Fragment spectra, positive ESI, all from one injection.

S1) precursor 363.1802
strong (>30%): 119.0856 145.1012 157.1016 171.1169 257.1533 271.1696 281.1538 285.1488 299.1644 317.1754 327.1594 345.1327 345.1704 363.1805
Ion formula C20H27O6+; adduct and structure open. Estimated probability 1.00. Observed at 6.4 min.
Peak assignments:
  119.0856 C9H11+
  145.1012 C11H13+
  157.1016 C12H13+
  171.1169 C13H15+
  257.1533 C17H21O2+
  271.1696 C18H23O2+
  281.1538 C19H21O2+
  285.1488 C18H21O3+
  299.1644 C19H23O3+
  317.1754 C19H25O4+
  327.1594 C20H23O4+
  345.1704 C20H25O5+
  363.1805 precursor

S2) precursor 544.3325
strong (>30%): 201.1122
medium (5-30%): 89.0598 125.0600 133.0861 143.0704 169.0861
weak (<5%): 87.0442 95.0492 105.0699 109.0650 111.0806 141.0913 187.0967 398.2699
C24H50NO12+; most likely C24H46O12 as [M+NH4]+. No structure assigned. Estimated probability 0.95. Observed at 6.7 min.
Peak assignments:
  87.0442 C4H7O2+
  89.0598 C4H9O2+
  95.0492 C6H7O+
  105.0699 C8H9+
  109.0650 C7H9O+
  111.0806 C7H11O+
  125.0600 C7H9O2+
  133.0861 C6H13O3+
  143.0704 C7H11O3+
  169.0861 C9H13O3+
  187.0967 C9H15O4+
  201.1122 C10H17O4+

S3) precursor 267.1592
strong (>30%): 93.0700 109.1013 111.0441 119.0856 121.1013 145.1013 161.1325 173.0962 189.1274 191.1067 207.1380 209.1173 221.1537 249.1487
C15H23O4+; most likely C15H22O4 as [M+H]+. No structure assigned. Estimated probability 0.79. Observed at 6.7 min.
Peak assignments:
  93.0700 C7H9+
  109.1013 C8H13+
  111.0441 C6H7O2+
  119.0856 C9H11+
  121.1013 C9H13+
  145.1013 C11H13+
  161.1325 C12H17+
  173.0962 C12H13O+
  189.1274 C13H17O+
  191.1067 C12H15O2+
  207.1380 C13H19O2+
  209.1173 C12H17O3+
  221.1537 C14H21O2+
  249.1487 C15H21O3+

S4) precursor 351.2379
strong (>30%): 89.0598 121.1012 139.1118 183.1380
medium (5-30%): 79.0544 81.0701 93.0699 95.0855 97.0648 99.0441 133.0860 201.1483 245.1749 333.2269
Ion formula C17H35O7+; adduct and structure open. Estimated probability 1.00. Observed at 6.6 min.
Peak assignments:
  79.0544 C6H7+
  81.0701 C6H9+
  89.0598 C4H9O2+
  93.0699 C7H9+
  95.0855 C7H11+
  97.0648 C6H9O+
  99.0441 C5H7O2+
  121.1012 C9H13+
  133.0860 C6H13O3+
  139.1118 C9H15O+
  183.1380 C11H19O2+
  201.1483 C11H21O3+
  245.1749 C13H25O4+
  333.2269 C17H33O6+

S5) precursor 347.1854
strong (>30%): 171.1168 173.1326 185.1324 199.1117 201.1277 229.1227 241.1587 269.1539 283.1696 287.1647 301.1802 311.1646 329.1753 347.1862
Ion formula C20H27O5+; adduct and structure open. Estimated probability 1.00. Observed at 6.8 min.
Peak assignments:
  171.1168 C13H15+
  173.1326 C13H17+
  185.1324 C14H17+
  199.1117 C14H15O+
  201.1277 C14H17O+
  229.1227 C15H17O2+
  241.1587 C17H21O+
  269.1539 C18H21O2+
  283.1696 C19H23O2+
  287.1647 C18H23O3+
  301.1802 C19H25O3+
  311.1646 C20H23O3+
  329.1753 C20H25O4+
  347.1862 precursor

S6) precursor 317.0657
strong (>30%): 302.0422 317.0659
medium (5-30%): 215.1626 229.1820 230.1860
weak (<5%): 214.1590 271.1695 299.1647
Ion formula C16H13O7+; adduct and structure open. Class: Flavonoids. Estimated probability 1.00. Observed at 6.6 min.
Peak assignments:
  302.0422 C15H10O7+•
  317.0659 precursor

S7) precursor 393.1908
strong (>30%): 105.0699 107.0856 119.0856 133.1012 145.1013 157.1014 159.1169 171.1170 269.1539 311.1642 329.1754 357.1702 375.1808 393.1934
Not annotated. Observed at 6.6 min.

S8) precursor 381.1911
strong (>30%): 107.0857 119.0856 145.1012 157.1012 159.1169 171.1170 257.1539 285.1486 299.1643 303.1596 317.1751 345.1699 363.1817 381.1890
C20H29O7+; most likely C20H28O7 as [M+H]+. No structure assigned. Estimated probability 0.94. Observed at 6.7 min.
Peak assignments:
  107.0857 C8H11+
  119.0856 C9H11+
  145.1012 C11H13+
  157.1012 C12H13+
  159.1169 C12H15+
  171.1170 C13H15+
  257.1539 C17H21O2+
  285.1486 C18H21O3+
  299.1643 C19H23O3+
  303.1596 C18H23O4+
  317.1751 C19H25O4+
  345.1699 C20H25O5+
  381.1890 precursor

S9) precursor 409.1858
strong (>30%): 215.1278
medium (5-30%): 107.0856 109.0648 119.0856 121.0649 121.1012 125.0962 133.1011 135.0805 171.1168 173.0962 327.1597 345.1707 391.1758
C21H29O8+; most likely C21H28O8 as [M+H]+. No structure assigned. Estimated probability 0.92. Observed at 6.4 min.
Peak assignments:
  107.0856 C8H11+
  109.0648 C7H9O+
  119.0856 C9H11+
  121.0649 C8H9O+
  121.1012 C9H13+
  125.0962 C8H13O+
  133.1011 C10H13+
  135.0805 C9H11O+
  171.1168 C13H15+
  173.0962 C12H13O+
  215.1278 C11H19O4+
  327.1597 C20H23O4+
  345.1707 C20H25O5+
  391.1758 C21H27O7+

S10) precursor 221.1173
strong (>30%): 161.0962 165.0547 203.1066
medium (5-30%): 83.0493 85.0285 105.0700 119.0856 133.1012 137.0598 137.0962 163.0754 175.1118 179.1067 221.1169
Ion formula C13H17O3+; adduct and structure open. Estimated probability 1.00. Observed at 6.6 min.
Peak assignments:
  83.0493 C5H7O+
  85.0285 C4H5O2+
  105.0700 C8H9+
  119.0856 C9H11+
  133.1012 C10H13+
  137.0598 C8H9O2+
  137.0962 C9H13O+
  161.0962 C11H13O+
  163.0754 C10H11O2+
  165.0547 C9H9O3+
  175.1118 C12H15O+
  179.1067 C11H15O2+
  203.1066 C13H15O2+
  221.1169 precursor

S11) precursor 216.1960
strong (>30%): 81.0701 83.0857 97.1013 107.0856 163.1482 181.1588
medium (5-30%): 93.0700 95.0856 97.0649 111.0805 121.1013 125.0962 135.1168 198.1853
Ion formula C12H26NO2+; adduct and structure open. Estimated probability 1.00. Observed at 6.8 min.
Peak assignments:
  81.0701 C6H9+
  83.0857 C6H11+
  93.0700 C7H9+
  95.0856 C7H11+
  97.0649 C6H9O+
  97.1013 C7H13+
  107.0856 C8H11+
  111.0805 C7H11O+
  121.1013 C9H13+
  135.1168 C10H15+
  163.1482 C12H19+
  181.1588 C12H21O+
  198.1853 C12H24NO+

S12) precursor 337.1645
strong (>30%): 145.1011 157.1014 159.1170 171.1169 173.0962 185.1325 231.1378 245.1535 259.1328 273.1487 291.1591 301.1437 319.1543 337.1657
C18H25O6+; most likely C18H24O6 as [M+H]+. No structure assigned. Estimated probability 0.93. Observed at 6.4 min.
Peak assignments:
  145.1011 C11H13+
  157.1014 C12H13+
  159.1170 C12H15+
  171.1169 C13H15+
  173.0962 C12H13O+
  185.1325 C14H17+
  231.1378 C15H19O2+
  245.1535 C16H21O2+
  259.1328 C16H19O3+
  273.1487 C17H21O3+
  291.1591 C17H23O4+
  301.1437 C18H21O4+
  319.1543 C18H23O5+
  337.1657 precursor

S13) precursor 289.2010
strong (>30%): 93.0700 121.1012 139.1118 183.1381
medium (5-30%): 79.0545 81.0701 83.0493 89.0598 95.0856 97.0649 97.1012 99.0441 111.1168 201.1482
Ion formula C15H29O5+; adduct and structure open. Class: Fatty Acyls. Estimated probability 0.99. Observed at 6.4 min.
Peak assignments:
  79.0545 C6H7+
  81.0701 C6H9+
  83.0493 C5H7O+
  89.0598 C4H9O2+
  93.0700 C7H9+
  95.0856 C7H11+
  97.0649 C6H9O+
  97.1012 C7H13+
  99.0441 C5H7O2+
  111.1168 C8H15+
  121.1012 C9H13+
  139.1118 C9H15O+
  183.1381 C11H19O2+
  201.1482 C11H21O3+

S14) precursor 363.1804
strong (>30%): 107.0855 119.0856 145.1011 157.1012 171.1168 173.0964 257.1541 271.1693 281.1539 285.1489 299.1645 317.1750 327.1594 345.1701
Unknown. Observed at 6.6 min.

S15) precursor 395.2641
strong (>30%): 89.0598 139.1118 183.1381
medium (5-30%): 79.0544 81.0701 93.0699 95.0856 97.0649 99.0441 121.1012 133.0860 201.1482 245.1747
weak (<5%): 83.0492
C19H39O8+; most likely C19H38O8 as [M+H]+. No structure assigned. Class: Fatty Acyls. Estimated probability 0.97. Observed at 6.7 min.
Peak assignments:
  79.0544 C6H7+
  81.0701 C6H9+
  83.0492 C5H7O+
  89.0598 C4H9O2+
  93.0699 C7H9+
  95.0856 C7H11+
  97.0649 C6H9O+
  99.0441 C5H7O2+
  121.1012 C9H13+
  133.0860 C6H13O3+
  139.1118 C9H15O+
  183.1381 C11H19O2+
  201.1482 C11H21O3+
  245.1747 C13H25O4+
Possible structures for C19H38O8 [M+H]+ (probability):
  O=C(CCCCCCCCO)OCCOCCOCCOCCOCCO (in silico), p=14%
  not listed, p=86%

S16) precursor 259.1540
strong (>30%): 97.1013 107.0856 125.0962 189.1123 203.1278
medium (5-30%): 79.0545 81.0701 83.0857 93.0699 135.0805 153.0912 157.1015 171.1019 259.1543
Ion formula C13H23O5+; adduct and structure open. Estimated probability 1.00. Observed at 6.4 min.
Peak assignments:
  79.0545 C6H7+
  81.0701 C6H9+
  83.0857 C6H11+
  93.0699 C7H9+
  97.1013 C7H13+
  107.0856 C8H11+
  125.0962 C8H13O+
  135.0805 C9H11O+
  153.0912 C9H13O2+
  157.1015 C12H13+
  171.1019 C9H15O3+
  189.1123 C9H17O4+
  203.1278 C10H19O4+
  259.1543 precursor

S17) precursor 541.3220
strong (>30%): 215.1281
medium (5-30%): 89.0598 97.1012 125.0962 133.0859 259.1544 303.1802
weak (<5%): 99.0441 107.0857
C25H49O12+; most likely C25H48O12 as [M+H]+. No structure assigned. Estimated probability 0.95. Observed at 6.7 min.
Peak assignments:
  89.0598 C4H9O2+
  97.1012 C7H13+
  125.0962 C8H13O+
  133.0859 C6H13O3+
  215.1281 C11H19O4+
  259.1544 C13H23O5+
  303.1802 C15H27O6+
Possible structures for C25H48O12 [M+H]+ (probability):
  O=C(CCCCCCCC(=O)OCCOCCOCCOCCO)OCCOCCOCCOCCO (in silico), p=9%
  O=C(O)CCCCCCCC(=O)OCCOCCOCCOCCOCCOCCOCCOCCO (in silico), p=7%
  not listed, p=84%

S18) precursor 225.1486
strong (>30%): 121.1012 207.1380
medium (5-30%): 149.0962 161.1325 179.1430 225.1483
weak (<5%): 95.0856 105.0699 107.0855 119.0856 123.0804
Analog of 2-Methyl-3-methoxy-4-phenylbutyric acid (COC(Cc1ccccc1)C(C)C(=O)O); mass difference +16.0313, +CH4. Likely C13H20O3, observed as [M+H]+. Treat the relationship as a lead only. Observed at 6.6 min.
Peak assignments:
  95.0856 C7H11+
  105.0699 C8H9+
  107.0855 C8H11+
  119.0856 C9H11+
  121.1012 C9H13+
  123.0804 C8H11O+
  149.0962 C10H13O+
  161.1325 C12H17+
  179.1430 C12H19O+
  207.1380 C13H19O2+
  225.1483 precursor

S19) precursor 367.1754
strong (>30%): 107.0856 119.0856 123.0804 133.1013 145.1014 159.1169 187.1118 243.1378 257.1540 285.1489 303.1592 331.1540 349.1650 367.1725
Unassigned. Observed at 6.7 min.

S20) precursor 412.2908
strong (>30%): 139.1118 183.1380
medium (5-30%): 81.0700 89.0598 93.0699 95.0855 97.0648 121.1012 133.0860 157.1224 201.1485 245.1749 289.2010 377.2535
C19H42NO8+; most likely C19H38O8 as [M+NH4]+. No structure assigned. Estimated probability 0.99. Observed at 6.7 min.
Peak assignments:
  81.0700 C6H9+
  89.0598 C4H9O2+
  93.0699 C7H9+
  95.0855 C7H11+
  97.0648 C6H9O+
  121.1012 C9H13+
  133.0860 C6H13O3+
  139.1118 C9H15O+
  157.1224 C9H17O2+
  183.1380 C11H19O2+
  201.1485 C11H21O3+
  377.2535 C19H37O7+

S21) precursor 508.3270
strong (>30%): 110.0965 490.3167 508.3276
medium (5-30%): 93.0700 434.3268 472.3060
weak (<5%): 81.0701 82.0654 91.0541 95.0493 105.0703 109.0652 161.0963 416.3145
Ion formula C28H46NO7+; adduct and structure open. Estimated probability 1.00. Observed at 6.4 min.
Peak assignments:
  81.0701 C6H9+
  82.0654 C5H8N+
  91.0541 C7H7+
  93.0700 C7H9+
  95.0493 C6H7O+
  105.0703 C8H9+
  109.0652 C7H9O+
  110.0965 C7H12N+
  161.0963 C11H13O+
  434.3268 C26H44NO4+
  472.3060 C28H42NO5+
  490.3167 C28H44NO6+
  508.3276 precursor

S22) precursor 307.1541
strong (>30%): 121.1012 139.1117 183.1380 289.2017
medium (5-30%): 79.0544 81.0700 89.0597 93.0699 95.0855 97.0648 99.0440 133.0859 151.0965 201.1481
Ion formula C17H23O5+; adduct and structure open. Estimated probability 1.00. Observed at 6.4 min.
Peak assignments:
  79.0544 C6H7+
  81.0700 C6H9+
  93.0699 C7H9+
  95.0855 C7H11+
  97.0648 C6H9O+
  99.0440 C5H7O2+
  121.1012 C9H13+
  139.1117 C9H15O+
  151.0965 C6H15O4+
  183.1380 C11H19O2+

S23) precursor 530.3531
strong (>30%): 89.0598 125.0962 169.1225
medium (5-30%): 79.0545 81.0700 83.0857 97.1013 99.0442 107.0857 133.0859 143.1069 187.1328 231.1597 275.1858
C24H52NO11+; most likely C24H48O11 as [M+NH4]+. No structure assigned. Estimated probability 0.98. Observed at 6.4 min.
Peak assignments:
  79.0545 C6H7+
  81.0700 C6H9+
  83.0857 C6H11+
  89.0598 C4H9O2+
  97.1013 C7H13+
  99.0442 C5H7O2+
  107.0857 C8H11+
  125.0962 C8H13O+
  133.0859 C6H13O3+
  143.1069 C8H15O2+
  169.1225 C10H17O2+
  187.1328 C10H19O3+
  231.1597 C12H23O4+
  275.1858 C14H27O5+

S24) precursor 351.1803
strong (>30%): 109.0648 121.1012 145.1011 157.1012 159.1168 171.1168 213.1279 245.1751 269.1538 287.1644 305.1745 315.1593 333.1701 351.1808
C19H27O6+; most likely C19H26O6 as [M+H]+. No structure assigned. Estimated probability 0.92. Observed at 6.6 min.
Peak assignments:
  109.0648 C7H9O+
  121.1012 C9H13+
  145.1011 C11H13+
  157.1012 C12H13+
  159.1168 C12H15+
  171.1168 C13H15+
  213.1279 C15H17O+
  269.1538 C18H21O2+
  287.1644 C18H23O3+
  305.1745 C18H25O4+
  315.1593 C19H23O4+
  333.1701 C19H25O5+
  351.1808 precursor

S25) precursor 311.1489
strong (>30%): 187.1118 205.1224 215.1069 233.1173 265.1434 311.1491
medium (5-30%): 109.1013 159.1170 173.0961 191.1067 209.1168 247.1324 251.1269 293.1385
C16H23O6+; most likely C16H22O6 as [M+H]+. No structure assigned. Estimated probability 0.97. Observed at 6.6 min.
Peak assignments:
  109.1013 C8H13+
  159.1170 C12H15+
  173.0961 C12H13O+
  187.1118 C13H15O+
  191.1067 C12H15O2+
  205.1224 C13H17O2+
  209.1168 C12H17O3+
  215.1069 C14H15O2+
  233.1173 C14H17O3+
  247.1324 C15H19O3+
  265.1434 C15H21O4+
  293.1385 C16H21O5+
  311.1491 precursor

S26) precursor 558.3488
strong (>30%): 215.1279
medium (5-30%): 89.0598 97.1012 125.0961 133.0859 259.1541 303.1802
C25H52NO12+; most likely C25H48O12 as [M+NH4]+. No structure assigned. Estimated probability 1.00. Observed at 6.7 min.
Peak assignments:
  89.0598 C4H9O2+
  97.1012 C7H13+
  125.0961 C8H13O+
  133.0859 C6H13O3+
  215.1279 C11H19O4+
  259.1541 C13H23O5+
  303.1802 C15H27O6+
Possible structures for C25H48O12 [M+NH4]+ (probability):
  O=C(O)CCCCCCCC(=O)OCCOCCOCCOCCOCCOCCOCCOCCO (in silico), p=13%
  O=C(CCCCCCCC(=O)OCCOCCOCCOCCO)OCCOCCOCCOCCO (in silico), p=9%
  not listed, p=78%

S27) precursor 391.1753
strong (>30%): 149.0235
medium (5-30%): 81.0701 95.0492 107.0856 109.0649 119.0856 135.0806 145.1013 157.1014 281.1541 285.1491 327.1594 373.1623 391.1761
C21H27O7+; most likely C21H26O7 as [M+H]+. No structure assigned. Estimated probability 0.78. Observed at 6.5 min.
Peak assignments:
  81.0701 C6H9+
  95.0492 C6H7O+
  107.0856 C8H11+
  109.0649 C7H9O+
  119.0856 C9H11+
  135.0806 C9H11O+
  145.1013 C11H13+
  149.0235 C8H5O3+
  157.1014 C12H13+
  281.1541 C19H21O2+
  285.1491 C18H21O3+
  327.1594 C20H23O4+
  391.1761 precursor

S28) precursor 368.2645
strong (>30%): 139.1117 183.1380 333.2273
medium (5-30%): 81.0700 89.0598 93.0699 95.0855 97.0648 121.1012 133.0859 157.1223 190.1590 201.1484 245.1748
C17H38NO7+; most likely C17H34O7 as [M+NH4]+. No structure assigned. Estimated probability 1.00. Observed at 6.6 min.
Peak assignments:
  81.0700 C6H9+
  89.0598 C4H9O2+
  93.0699 C7H9+
  95.0855 C7H11+
  97.0648 C6H9O+
  121.1012 C9H13+
  133.0859 C6H13O3+
  139.1117 C9H15O+
  157.1223 C9H17O2+
  183.1380 C11H19O2+
  190.1590 C13H20N+
  201.1484 C11H21O3+
  333.2273 C17H33O6+

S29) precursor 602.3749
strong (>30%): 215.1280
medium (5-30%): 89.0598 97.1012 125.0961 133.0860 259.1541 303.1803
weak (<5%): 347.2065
C27H56NO13+; most likely C27H52O13 as [M+NH4]+. No structure assigned. Estimated probability 0.98. Observed at 6.8 min.
Peak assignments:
  89.0598 C4H9O2+
  97.1012 C7H13+
  125.0961 C8H13O+
  133.0860 C6H13O3+
  215.1280 C11H19O4+
  259.1541 C13H23O5+
  303.1803 C15H27O6+
Possible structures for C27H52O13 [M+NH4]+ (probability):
  O=C(O)CCCCCCCC(=O)OCCOCCOCCOCCOCCOCCOCCOCCOCCO (in silico), p=15%
  O=C(CCCCCCCC(=O)OCCOCCOCCOCCOCCO)OCCOCCOCCOCCO (in silico), p=7%
  not listed, p=78%

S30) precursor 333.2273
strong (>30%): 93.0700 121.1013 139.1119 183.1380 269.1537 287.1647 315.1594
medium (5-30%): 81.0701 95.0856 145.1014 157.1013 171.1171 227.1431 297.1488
Ion formula C17H33O6+; adduct and structure open. Another ion of the same compound would help confirm this. Estimated probability 0.98. Observed at 6.6 min.
Peak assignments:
  81.0701 C6H9+
  93.0700 C7H9+
  95.0856 C7H11+
  121.1013 C9H13+
  139.1119 C9H15O+
  145.1014 C11H13+
  157.1013 C12H13+
  171.1171 C13H15+
  183.1380 C11H19O2+

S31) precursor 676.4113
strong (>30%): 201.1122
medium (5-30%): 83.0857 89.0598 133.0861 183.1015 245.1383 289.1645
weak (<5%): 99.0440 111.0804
C30H62NO15+; most likely C30H58O15 as [M+NH4]+. No structure assigned. Estimated probability 0.92. Observed at 6.4 min.
Peak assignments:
  83.0857 C6H11+
  89.0598 C4H9O2+
  111.0804 C7H11O+
  133.0861 C6H13O3+
  183.1015 C10H15O3+
  201.1122 C10H17O4+
  245.1383 C12H21O5+
  289.1645 C14H25O6+
Possible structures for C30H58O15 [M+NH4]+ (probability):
  O=C(O)CCCCCCC(=O)OCCOCCOCCOCCOCCOCCOCCOCCOCCOCCOCCO (in silico), p=7%
  O=C(CCCCCCC(=O)OCCOCCOCCOCCOCCOCCO)OCCOCCOCCOCCOCCO (in silico), p=4%
  not listed, p=89%

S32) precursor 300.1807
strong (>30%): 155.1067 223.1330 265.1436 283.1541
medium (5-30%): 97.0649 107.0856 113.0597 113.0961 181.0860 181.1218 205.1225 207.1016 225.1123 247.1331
C15H26NO5+; most likely C15H22O5 as [M+NH4]+. No structure assigned. Estimated probability 0.99. Observed at 6.5 min.
Peak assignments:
  97.0649 C6H9O+
  107.0856 C8H11+
  113.0597 C6H9O2+
  113.0961 C7H13O+
  155.1067 C9H15O2+
  181.0860 C10H13O3+
  181.1218 C11H17O2+
  205.1225 C13H17O2+
  207.1016 C12H15O3+
  223.1330 C13H19O3+
  225.1123 C12H17O4+
  247.1331 C15H19O3+
  265.1436 C15H21O4+
  283.1541 C15H23O5+

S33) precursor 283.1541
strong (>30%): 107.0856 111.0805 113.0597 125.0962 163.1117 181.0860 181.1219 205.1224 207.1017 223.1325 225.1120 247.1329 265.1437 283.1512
Ion formula C15H23O5+; adduct and structure open. Estimated probability 1.00. May be an in-source fragment of S32. Observed at 6.5 min.
Peak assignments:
  107.0856 C8H11+
  111.0805 C7H11O+
  113.0597 C6H9O2+
  125.0962 C8H13O+
  163.1117 C11H15O+
  181.0860 C10H13O3+
  181.1219 C11H17O2+
  205.1224 C13H17O2+
  207.1017 C12H15O3+
  223.1325 C13H19O3+
  225.1120 C12H17O4+
  247.1329 C15H19O3+
  265.1437 C15H21O4+
  283.1512 precursor

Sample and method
Source given for the study: environmental samples
Mass spectrometer: Q Exactive
Material: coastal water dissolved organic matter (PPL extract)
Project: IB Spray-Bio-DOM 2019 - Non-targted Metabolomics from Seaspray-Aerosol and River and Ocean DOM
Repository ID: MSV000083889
